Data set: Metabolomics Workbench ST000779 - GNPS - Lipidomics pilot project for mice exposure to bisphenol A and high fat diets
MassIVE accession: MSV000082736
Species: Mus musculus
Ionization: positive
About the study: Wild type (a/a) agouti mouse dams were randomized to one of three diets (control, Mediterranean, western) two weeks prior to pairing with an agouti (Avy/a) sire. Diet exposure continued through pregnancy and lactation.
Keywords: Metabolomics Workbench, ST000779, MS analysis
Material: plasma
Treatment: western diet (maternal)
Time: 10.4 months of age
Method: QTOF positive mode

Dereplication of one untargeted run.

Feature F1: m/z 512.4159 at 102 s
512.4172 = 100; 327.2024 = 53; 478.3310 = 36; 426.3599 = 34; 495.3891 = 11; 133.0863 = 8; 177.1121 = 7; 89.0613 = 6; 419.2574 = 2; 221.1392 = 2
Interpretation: Composition C26H58NO8+; not identified further. Class: Organooxygen compounds. Estimated probability 0.98.
Peak formulas, by exact mass: 512.4172 C26H58NO8+ (precursor) | 495.3891 C26H55O8+ | 426.3599 C25H48NO4+ | 327.2024 C14H31O8+ | 221.1392 C10H21O5+ | 177.1121 C8H17O4+ | 133.0863 C6H13O3+

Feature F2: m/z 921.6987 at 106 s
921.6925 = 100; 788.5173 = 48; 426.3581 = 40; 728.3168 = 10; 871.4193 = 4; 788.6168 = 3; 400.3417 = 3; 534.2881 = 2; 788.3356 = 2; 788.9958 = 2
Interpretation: No annotation.

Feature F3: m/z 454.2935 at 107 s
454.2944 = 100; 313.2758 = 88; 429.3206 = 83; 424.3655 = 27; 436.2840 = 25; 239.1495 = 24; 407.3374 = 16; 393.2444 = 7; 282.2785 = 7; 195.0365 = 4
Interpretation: Level 3: LPE 16:0 | C21H44NO7P | [M+H]+. The spectrum gives chain length, not branching or attachment site.
Peak formulas, by exact mass: 454.2944 C21H45NO7P+ (precursor) | 436.2840 C21H43NO6P+ | 313.2758 C19H37O3+ | 282.2785 C18H36NO+

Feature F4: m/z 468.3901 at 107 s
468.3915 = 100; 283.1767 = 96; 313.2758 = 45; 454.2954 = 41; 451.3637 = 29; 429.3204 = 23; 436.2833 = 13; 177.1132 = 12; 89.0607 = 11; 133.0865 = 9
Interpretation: Likely formula C24H50O7 ([M+NH4]+, ion C24H54NO7+). Class: Organooxygen compounds. Estimated probability 0.90.
Peak formulas, by exact mass: 468.3915 C24H54NO7+ (precursor) | 451.3637 C24H51O7+ | 283.1767 C12H27O7+
Possible structures for C24H50O7 [M+NH4]+ (probability): Hexaethylene glycol monododecyl ether, CCCCCCCCCCCCOCCOCCOCCOCCOCCOCCO 45% | CCCCCCCCCCC(C)OCCOCCOCCOCCOCCOCCO (in silico) 4% | CCCCCCCC(CCCC)OCCOCCOCCOCCOCCOCCO 3% | something else 48%

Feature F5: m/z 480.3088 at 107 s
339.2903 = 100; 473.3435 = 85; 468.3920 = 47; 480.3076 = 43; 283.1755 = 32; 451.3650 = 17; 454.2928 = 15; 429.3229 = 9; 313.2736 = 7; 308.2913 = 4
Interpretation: [M+H]+ of LPE 18:1, C23H46NO7P (rule-based lipid annotation). Double-bond position and branching are not determined.
Peak formulas, by exact mass: 480.3076 C23H47NO7P+ (precursor) | 454.2928 C21H45NO7P+ | 339.2903 C21H39O3+ | 313.2736 C19H37O3+
